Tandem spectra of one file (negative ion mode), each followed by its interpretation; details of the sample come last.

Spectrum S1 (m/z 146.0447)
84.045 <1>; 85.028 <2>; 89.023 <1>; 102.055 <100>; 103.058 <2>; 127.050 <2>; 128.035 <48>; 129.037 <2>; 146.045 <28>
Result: The ion is C5H8NO4-.
Peak formulas, by exact mass: m/z 102.055 C4H8NO2-; m/z 128.035 C5H6NO3-; m/z 146.045 precursor

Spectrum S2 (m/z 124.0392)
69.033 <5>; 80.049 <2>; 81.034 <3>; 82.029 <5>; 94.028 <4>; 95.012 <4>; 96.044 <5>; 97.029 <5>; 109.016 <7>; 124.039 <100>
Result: C6H6NO2-; most likely C6H7NO2 as [M-H]-. No structure assigned.
Peak formulas, by exact mass: m/z 69.033 C4H5O-; m/z 80.049 C5H6N-; m/z 81.034 C5H5O-; m/z 82.029 C4H4NO-; m/z 94.028 C5H4NO-; m/z 95.012 C5H3O2-; m/z 96.044 C5H6NO-; m/z 97.029 C5H5O2-; m/z 109.016 C5H3NO2-•; m/z 124.039 precursor

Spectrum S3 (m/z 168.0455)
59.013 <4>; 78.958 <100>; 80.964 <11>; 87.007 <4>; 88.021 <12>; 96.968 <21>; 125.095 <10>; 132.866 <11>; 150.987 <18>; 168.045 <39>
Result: Not annotated.

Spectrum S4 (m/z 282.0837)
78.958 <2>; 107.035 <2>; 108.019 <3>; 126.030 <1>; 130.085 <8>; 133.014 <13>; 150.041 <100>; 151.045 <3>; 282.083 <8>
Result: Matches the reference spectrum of Guanosine. Formula C10H13N5O5, ion [M-H]-, structure Nc1nc(=O)c2ncn(C3OC(CO)C(O)C3O)c2[nH]1.
Peak formulas, by exact mass: m/z 107.035 C4H3N4-; m/z 108.019 C4H2N3O-; m/z 126.030 C4H4N3O2-; m/z 150.041 C5H4N5O- (piece *n1cnc2c(=O)nc(N)[nH]c21); m/z 282.083 precursor

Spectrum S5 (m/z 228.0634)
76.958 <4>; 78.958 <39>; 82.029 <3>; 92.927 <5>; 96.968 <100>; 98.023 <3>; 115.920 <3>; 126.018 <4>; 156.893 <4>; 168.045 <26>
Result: The ion is C6H15NO6P-.
Peak formulas, by exact mass: m/z 78.958 O3P-; m/z 96.968 H2O4P-

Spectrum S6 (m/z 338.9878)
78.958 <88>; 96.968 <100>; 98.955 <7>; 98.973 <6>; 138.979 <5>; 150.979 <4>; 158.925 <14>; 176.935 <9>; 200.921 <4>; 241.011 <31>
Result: The ion is C6H13O12P2-.
Peak formulas, by exact mass: m/z 78.958 O3P-; m/z 96.968 H2O4P-; m/z 138.979 C2H4O5P-; m/z 150.979 C3H4O5P-; m/z 241.011 C6H10O8P-

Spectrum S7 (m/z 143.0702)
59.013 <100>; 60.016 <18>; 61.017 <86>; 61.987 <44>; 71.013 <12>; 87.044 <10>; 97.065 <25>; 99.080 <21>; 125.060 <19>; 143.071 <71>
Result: The ion is C7H11O3-.
Peak formulas, by exact mass: m/z 59.013 C2H3O2-; m/z 71.013 C3H3O2-; m/z 87.044 C4H7O2-; m/z 97.065 C6H9O-; m/z 99.080 C6H11O-; m/z 125.060 C7H9O2-; m/z 143.071 precursor

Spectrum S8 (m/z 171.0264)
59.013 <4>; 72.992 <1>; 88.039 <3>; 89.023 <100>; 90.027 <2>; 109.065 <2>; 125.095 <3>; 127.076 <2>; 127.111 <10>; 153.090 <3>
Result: C5H8NaO5-; most likely C4H8O3 as [M-H+HCOONa]-. No structure assigned. Another ion of the same compound would help confirm this.
Peak formulas, by exact mass: m/z 89.023 C3H5O3-

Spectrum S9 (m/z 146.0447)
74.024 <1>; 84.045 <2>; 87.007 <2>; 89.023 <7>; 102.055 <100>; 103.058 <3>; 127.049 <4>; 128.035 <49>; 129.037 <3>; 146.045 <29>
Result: The ion is C5H8NO4-.
Peak formulas, by exact mass: m/z 89.023 C3H5O3-; m/z 102.055 C4H8NO2-; m/z 128.035 C5H6NO3-; m/z 146.045 precursor

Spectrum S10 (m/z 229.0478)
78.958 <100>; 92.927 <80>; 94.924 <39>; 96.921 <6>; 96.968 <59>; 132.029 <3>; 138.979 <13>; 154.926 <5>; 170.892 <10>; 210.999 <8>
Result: C6H14O7P-; most likely C6H15O7P as [M-H]-. No structure assigned.
Peak formulas, by exact mass: m/z 78.958 O3P-; m/z 96.968 H2O4P-; m/z 138.979 C2H4O5P-

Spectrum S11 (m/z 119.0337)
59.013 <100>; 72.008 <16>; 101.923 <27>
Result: The ion is C4H7O4-.
Peak formulas, by exact mass: m/z 59.013 C2H3O2-

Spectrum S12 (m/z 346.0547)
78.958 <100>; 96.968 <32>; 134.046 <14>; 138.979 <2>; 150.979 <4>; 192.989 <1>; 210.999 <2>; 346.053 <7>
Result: [M-H]- of adenosine 5'-monophosphate (C10H14N5O7P); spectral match. Nc1ncnc2c1ncn2C1OC(COP(=O)(O)O)C(O)C1O The isomer 2'-Deoxyguanosine 5'-monophosphate (Nc1nc(=O)c2ncn(C3CC(O)C(COP(=O)(O)O)O3)c2[nH]1) fits about as well.
Peak formulas, by exact mass: m/z 78.958 O3P-; m/z 96.968 H2O4P-; m/z 346.053 precursor

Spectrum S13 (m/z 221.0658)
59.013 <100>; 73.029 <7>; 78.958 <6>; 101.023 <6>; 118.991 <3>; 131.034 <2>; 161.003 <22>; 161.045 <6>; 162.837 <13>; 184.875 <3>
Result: The ion is C8H13O7-.
Peak formulas, by exact mass: m/z 59.013 C2H3O2-; m/z 73.029 C3H5O2-; m/z 101.023 C4H5O3-; m/z 161.045 C6H9O5-

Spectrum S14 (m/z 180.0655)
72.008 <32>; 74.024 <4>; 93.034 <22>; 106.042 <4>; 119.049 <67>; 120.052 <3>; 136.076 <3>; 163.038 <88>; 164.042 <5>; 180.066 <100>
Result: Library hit: Tyrosine; C9H11NO3; [M-H]-; NC(Cc1ccc(O)cc1)C(=O)O.
Peak formulas, by exact mass: m/z 72.008 C2H2NO2-; m/z 74.024 C2H4NO2- glycinate; m/z 93.034 C6H5O- (piece *c1ccc(O)cc1); m/z 119.049 C8H7O-; m/z 136.076 C8H10NO-; m/z 163.038 C9H7O3-; m/z 180.066 precursor

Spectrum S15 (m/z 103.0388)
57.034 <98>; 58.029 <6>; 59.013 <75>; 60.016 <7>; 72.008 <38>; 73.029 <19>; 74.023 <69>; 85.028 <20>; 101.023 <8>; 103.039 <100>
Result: The ion is C4H7O3-.
Peak formulas, by exact mass: m/z 57.034 C3H5O-; m/z 59.013 C2H3O2-; m/z 73.029 C3H5O2-; m/z 85.028 C4H5O2-; m/z 103.039 precursor

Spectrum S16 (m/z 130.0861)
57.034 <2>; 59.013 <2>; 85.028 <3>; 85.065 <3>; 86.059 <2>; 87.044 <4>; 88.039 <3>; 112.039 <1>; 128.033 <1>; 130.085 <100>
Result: The ion is C6H12NO2-.
Peak formulas, by exact mass: m/z 57.034 C3H5O-; m/z 59.013 C2H3O2-; m/z 85.028 C4H5O2-; m/z 85.065 C5H9O-; m/z 86.059 C4H8NO-; m/z 87.044 C4H7O2-; m/z 88.039 C3H6NO2-; m/z 130.085 precursor

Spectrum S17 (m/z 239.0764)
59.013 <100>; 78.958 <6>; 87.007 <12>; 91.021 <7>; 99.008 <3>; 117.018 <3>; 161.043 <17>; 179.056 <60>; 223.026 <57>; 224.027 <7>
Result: The ion is C8H15O8-.
Peak formulas, by exact mass: m/z 59.013 C2H3O2-; m/z 87.007 C3H3O3-; m/z 161.043 C6H9O5-

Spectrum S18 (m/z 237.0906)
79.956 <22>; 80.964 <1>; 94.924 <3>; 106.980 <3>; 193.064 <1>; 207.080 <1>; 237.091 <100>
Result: [M-H]- of 4-(2-Hydroxyethyl)-1-piperazineethanesulfonic acid (C8H18N2O4S); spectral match. O=S(=O)([O-])CCN1CC[NH+](CCO)CC1.
Peak formulas, by exact mass: m/z 80.964 HO3S-; m/z 106.980 C2H3O3S-; m/z 193.064 C6H13N2O3S-; m/z 207.080 C7H15N2O3S-; m/z 237.091 precursor

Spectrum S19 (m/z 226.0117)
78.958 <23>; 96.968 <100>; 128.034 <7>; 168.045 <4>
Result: C5H9NO7P-; most likely C5H10NO7P as [M-H]-. No structure assigned.
Possible structures for C5H10NO7P [M-H]- (probability): gamma-Glutamyl phosphate, NC(CCC(=O)OP(=O)(O)O)C(=O)O (0.29); other (0.71)
Peak formulas, by exact mass: m/z 78.958 O3P-; m/z 96.968 H2O4P-; m/z 128.034 C5H6NO3-

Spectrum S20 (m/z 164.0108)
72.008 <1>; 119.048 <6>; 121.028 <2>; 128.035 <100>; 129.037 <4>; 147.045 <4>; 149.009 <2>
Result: C5H7ClNO3-; most likely C5H8ClNO3 as [M-H]-. No structure assigned.
Peak formulas, by exact mass: m/z 128.035 C5H6NO3-

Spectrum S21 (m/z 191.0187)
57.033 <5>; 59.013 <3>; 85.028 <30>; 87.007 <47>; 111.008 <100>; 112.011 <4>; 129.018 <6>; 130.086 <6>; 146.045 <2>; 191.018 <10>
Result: C6H8O7, seen as [M-H]-. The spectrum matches Citric acid, O=C(O)CC(O)(CC(=O)O)C(=O)O (MSI level 2).
Peak formulas, by exact mass: m/z 57.033 C3H5O-; m/z 85.028 C4H5O2-; m/z 87.007 C3H3O3-; m/z 111.008 C5H3O3-; m/z 129.018 C5H5O4-; m/z 191.018 precursor

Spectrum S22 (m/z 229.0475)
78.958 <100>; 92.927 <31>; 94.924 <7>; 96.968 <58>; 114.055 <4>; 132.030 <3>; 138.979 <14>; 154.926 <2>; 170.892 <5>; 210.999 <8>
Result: C6H14O7P-; most likely C6H15O7P as [M-H]-. No structure assigned.
Peak formulas, by exact mass: m/z 78.958 O3P-; m/z 96.968 H2O4P-; m/z 138.979 C2H4O5P-

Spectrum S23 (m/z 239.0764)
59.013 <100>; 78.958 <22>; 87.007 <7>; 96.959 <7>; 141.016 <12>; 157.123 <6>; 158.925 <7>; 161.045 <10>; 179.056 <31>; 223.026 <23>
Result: The ion is C8H15O8-.
Peak formulas, by exact mass: m/z 59.013 C2H3O2-; m/z 87.007 C3H3O3-

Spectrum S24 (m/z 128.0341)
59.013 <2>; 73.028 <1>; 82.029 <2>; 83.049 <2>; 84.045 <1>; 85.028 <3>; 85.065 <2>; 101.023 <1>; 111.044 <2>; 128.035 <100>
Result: The ion is C5H6NO3-.
Peak formulas, by exact mass: m/z 59.013 C2H3O2-; m/z 73.028 C3H5O2-; m/z 82.029 C4H4NO-; m/z 84.045 C4H6NO-; m/z 85.028 C4H5O2-; m/z 101.023 C4H5O3-; m/z 128.035 precursor

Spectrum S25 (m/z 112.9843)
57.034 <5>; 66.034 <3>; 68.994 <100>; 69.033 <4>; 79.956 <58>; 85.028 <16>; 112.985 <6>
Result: C2F3O2-; most likely C2HF3O2 as [M-H]-. No structure assigned.
Possible structures for C2HF3O2 [M-H]- (probability): Trifluoroacetic acid, O=C(O)C(F)(F)F (0.30); 2,2-difluoro-2-hydroxyacetyl fluoride, O=C(F)C(O)(F)F (0.06); other (0.64)
Peak formulas, by exact mass: m/z 68.994 CF3-; m/z 112.985 precursor

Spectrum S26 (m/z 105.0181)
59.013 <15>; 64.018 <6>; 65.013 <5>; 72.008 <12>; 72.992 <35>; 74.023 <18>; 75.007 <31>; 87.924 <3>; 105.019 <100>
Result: The ion is C3H5O4-.
Peak formulas, by exact mass: m/z 59.013 C2H3O2-; m/z 72.992 C2HO3-; m/z 75.007 C2H3O3-; m/z 105.019 precursor

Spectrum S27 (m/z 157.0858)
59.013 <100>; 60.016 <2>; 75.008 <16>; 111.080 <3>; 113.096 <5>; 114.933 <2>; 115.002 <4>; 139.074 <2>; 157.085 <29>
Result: The ion is C8H13O3-.
Peak formulas, by exact mass: m/z 59.013 C2H3O2-; m/z 75.008 C2H3O3-; m/z 113.096 C7H13O-; m/z 157.085 precursor

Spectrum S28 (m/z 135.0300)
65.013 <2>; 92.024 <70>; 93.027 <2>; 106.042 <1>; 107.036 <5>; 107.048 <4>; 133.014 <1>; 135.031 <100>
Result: C5H3N4O-; most likely C5H4N4O as [M-H]-. No structure assigned. Class: Imidazopyrimidines.
Possible structures for C5H4N4O [M-H]- (probability): Hypoxanthine, Oc1ncnc2nc[nH]c12 (0.25); Allopurinol, Oc1ncnc2n[nH]cc12 (0.16); 2-Hydroxypurine, O=c1ncc2[nH]cnc2[nH]1 (0.05); other (0.54)
Peak formulas, by exact mass: m/z 92.024 C4H2N3-; m/z 107.036 C4H3N4-; m/z 135.031 precursor

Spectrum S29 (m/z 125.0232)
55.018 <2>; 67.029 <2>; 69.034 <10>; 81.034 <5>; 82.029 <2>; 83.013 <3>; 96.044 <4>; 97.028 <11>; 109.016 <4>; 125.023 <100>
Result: The ion is C6H5O3-.
Peak formulas, by exact mass: m/z 55.018 C3H3O-; m/z 69.034 C4H5O-; m/z 81.034 C5H5O-; m/z 83.013 C4H3O2-; m/z 97.028 C5H5O2-; m/z 125.023 precursor

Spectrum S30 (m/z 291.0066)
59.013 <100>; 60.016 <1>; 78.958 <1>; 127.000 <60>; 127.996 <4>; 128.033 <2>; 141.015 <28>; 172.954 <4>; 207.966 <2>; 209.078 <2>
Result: No annotation.

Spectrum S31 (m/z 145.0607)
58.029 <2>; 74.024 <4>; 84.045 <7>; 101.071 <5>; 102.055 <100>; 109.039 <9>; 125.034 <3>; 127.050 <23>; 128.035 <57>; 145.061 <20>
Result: C5H10N2O3, seen as [M-H]-. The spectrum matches Glutamine, NC(=O)CCC(N)C(=O)O (MSI level 2). Stereochemistry is not determined.
Peak formulas, by exact mass: m/z 58.029 C2H4NO-; m/z 74.024 C2H4NO2- glycinate; m/z 84.045 C4H6NO-; m/z 101.071 C4H9N2O-; m/z 102.055 C4H8NO2-; m/z 109.039 C5H5N2O-; m/z 127.050 C5H7N2O2-; m/z 128.035 C5H6NO3-; m/z 145.061 precursor

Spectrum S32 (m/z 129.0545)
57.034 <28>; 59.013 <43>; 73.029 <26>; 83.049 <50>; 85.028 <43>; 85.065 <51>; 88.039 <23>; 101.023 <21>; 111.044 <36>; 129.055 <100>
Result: The ion is C6H9O3-.
Peak formulas, by exact mass: m/z 57.034 C3H5O-; m/z 59.013 C2H3O2-; m/z 73.029 C3H5O2-; m/z 83.049 C5H7O-; m/z 85.028 C4H5O2-; m/z 85.065 C5H9O-; m/z 101.023 C4H5O3-; m/z 111.044 C6H7O2-; m/z 129.055 precursor

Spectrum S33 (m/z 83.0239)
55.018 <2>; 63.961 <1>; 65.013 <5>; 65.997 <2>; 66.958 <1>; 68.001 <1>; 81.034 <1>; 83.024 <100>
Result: The ion is C3H3N2O-.
Peak formulas, by exact mass: m/z 65.013 C3HN2-; m/z 65.997 C3NO-; m/z 68.001 C2N2O-•; m/z 83.024 precursor

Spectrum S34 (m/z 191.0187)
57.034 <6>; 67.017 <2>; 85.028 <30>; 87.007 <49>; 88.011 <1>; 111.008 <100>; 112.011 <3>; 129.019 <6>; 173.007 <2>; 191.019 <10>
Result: C6H8O7, seen as [M-H]-. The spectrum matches Citric acid, O=C(O)CC(O)(CC(=O)O)C(=O)O (MSI level 2).
Peak formulas, by exact mass: m/z 57.034 C3H5O-; m/z 85.028 C4H5O2-; m/z 87.007 C3H3O3-; m/z 111.008 C5H3O3-; m/z 129.019 C5H5O4-; m/z 173.007 C6H5O6-; m/z 191.019 precursor

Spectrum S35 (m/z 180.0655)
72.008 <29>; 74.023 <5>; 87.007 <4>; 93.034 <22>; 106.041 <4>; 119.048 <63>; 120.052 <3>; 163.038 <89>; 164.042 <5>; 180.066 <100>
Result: Tyrosine, C9H11NO3, [M-H]-, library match (level 2). SMILES NC(Cc1ccc(O)cc1)C(=O)O.
Peak formulas, by exact mass: m/z 72.008 C2H2NO2-; m/z 74.023 C2H4NO2- glycinate; m/z 93.034 C6H5O- (piece *c1ccc(O)cc1); m/z 119.048 C8H7O-; m/z 163.038 C9H7O3-; m/z 180.066 precursor

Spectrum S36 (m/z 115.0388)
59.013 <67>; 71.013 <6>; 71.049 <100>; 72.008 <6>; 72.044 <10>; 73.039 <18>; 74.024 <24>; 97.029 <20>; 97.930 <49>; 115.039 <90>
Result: C5H7O3-; most likely C5H8O3 as [M-H]-. No structure assigned.
Possible structures for C5H8O3 [M-H]- (probability): 5-oxopentanoate, O=CCCCC(=O)O (0.46); 6-hydroxyoxan-2-one, O=C1CCCC(O)O1 (0.03); other (0.51)
Peak formulas, by exact mass: m/z 59.013 C2H3O2-; m/z 71.013 C3H3O2-; m/z 71.049 C4H7O-; m/z 97.029 C5H5O2-; m/z 115.039 precursor

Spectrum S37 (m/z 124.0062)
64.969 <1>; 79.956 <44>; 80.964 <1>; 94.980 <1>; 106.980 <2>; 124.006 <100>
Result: C2H7NO3S, seen as [M-H]-. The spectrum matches Taurine, NCCS(=O)(=O)O (MSI level 2).
Peak formulas, by exact mass: m/z 64.969 HO2S-; m/z 80.964 HO3S-; m/z 94.980 CH3O3S-; m/z 106.980 C2H3O3S-; m/z 124.006 precursor

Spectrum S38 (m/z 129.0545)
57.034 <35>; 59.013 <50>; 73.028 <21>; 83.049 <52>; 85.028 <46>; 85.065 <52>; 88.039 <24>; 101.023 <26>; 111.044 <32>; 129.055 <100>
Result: The ion is C6H9O3-.
Peak formulas, by exact mass: m/z 57.034 C3H5O-; m/z 59.013 C2H3O2-; m/z 73.028 C3H5O2-; m/z 83.049 C5H7O-; m/z 85.028 C4H5O2-; m/z 85.065 C5H9O-; m/z 101.023 C4H5O3-; m/z 111.044 C6H7O2-; m/z 129.055 precursor

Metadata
Study organism: Rattus norvegicus
MS platform: Thermo Q Exactive HF-X Orbitrap
Preparation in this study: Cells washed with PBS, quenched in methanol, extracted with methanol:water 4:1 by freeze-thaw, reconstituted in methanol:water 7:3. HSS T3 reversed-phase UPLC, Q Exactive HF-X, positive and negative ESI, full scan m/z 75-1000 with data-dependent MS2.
Method: negative ion mode, reversed phase HSS T3
Sample metadata: material: Rat H9C2 cell line; chromatography: Reversed phase; ACQUITY UPLC HSS T3 (100 x 2.1mm,1.8um)
Study: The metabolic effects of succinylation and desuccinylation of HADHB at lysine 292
